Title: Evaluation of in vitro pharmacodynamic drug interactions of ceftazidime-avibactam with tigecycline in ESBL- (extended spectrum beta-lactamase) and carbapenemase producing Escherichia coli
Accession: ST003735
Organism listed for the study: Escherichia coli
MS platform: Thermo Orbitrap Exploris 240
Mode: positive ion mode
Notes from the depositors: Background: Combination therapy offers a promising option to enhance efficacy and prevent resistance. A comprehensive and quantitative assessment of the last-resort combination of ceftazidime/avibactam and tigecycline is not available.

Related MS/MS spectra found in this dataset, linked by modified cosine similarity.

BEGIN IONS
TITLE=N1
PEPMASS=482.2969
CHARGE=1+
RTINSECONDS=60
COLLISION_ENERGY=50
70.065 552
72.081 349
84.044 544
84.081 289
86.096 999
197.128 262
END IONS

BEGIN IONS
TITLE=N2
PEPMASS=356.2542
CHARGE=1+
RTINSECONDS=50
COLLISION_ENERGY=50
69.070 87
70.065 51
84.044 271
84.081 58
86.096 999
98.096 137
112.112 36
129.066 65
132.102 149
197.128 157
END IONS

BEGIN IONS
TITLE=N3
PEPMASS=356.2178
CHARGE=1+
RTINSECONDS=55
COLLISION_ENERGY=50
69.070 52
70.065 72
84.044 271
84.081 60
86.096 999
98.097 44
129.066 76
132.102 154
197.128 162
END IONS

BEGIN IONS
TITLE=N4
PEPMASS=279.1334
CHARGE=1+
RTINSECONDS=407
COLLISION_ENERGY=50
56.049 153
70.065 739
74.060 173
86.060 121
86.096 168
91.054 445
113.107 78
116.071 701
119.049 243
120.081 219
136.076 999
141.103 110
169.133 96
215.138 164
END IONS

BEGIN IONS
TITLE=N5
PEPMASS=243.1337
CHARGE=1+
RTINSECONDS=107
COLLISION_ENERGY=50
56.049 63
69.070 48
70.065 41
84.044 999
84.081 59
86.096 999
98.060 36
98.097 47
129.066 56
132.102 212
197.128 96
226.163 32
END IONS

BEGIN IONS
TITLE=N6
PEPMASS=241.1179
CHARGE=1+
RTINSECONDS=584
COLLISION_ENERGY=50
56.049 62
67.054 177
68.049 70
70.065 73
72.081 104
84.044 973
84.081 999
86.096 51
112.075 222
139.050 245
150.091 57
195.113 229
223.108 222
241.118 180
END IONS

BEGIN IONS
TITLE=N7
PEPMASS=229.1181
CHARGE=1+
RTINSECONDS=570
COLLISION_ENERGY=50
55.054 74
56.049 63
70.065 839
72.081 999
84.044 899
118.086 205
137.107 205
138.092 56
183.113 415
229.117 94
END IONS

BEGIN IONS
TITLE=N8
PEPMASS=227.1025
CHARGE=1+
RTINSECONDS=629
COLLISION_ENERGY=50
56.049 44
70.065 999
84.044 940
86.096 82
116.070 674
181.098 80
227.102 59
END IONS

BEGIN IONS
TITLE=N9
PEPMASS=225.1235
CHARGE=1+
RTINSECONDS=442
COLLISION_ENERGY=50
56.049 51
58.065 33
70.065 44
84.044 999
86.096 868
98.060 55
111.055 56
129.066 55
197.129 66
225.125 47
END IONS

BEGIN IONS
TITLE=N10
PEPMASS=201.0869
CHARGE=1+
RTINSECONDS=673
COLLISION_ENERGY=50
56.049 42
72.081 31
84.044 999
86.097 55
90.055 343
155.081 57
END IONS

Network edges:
N8 to N5: +16.031, +CH4
N10 to N8: +26.016, +C2H2
N8 to N4: +52.031, +C4H4
N5 to N2: +113.120, +C7H15N
N5 to N3: +113.084, +C6H11NO
N9 to N5: +18.010, +H2O
N7 to N5: +14.016, +CH2
N5 to N1: +239.163, +C12H21N3O2
N6 to N5: +2.016, +H2

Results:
N8: PyroGlu-Pro, C10H14N2O4, [M+H]+, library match (level 2). SMILES O=C1CCC(C(=O)N2CCCC2C(=O)O)N1. (Organic acids and derivatives / Carboxylic acids and derivatives)
N5: The ion is C11H19N2O4+.
N10: The ion is C8H13N2O4+. Likely class: Carboxylic acids and derivatives.
N4: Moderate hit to tyrosyl-proline, C1(C(=O)O)CCCN1C(=O)C(N)Cc1ccc(O)cc1; C14H18N2O4 as [M+H]+. The formula is firmer than the structure. Compound class: Carboxylic acids and derivatives.
N2: Ion formula probably C18H34N3O4+.
N3: Peaks explained: 86.096 C5H12N+, 84.044 C4H6NO+. The ion is C17H30N3O5+.
N9: The ion is C11H17N2O3+.
N7: The ion is C10H17N2O4+. Likely class: Carboxylic acids and derivatives.
N1: The ion is C23H40N5O6+.
N6: Fragment formulas: 223.108 C11H15N2O3+, 195.113 C10H15N2O2+, 139.050 C6H7N2O2+, 112.075 C6H10NO+, 84.081 C5H10N+, 84.044 C4H6NO+. The ion is C11H17N2O4+. Likely class: Carboxylic acids and derivatives.
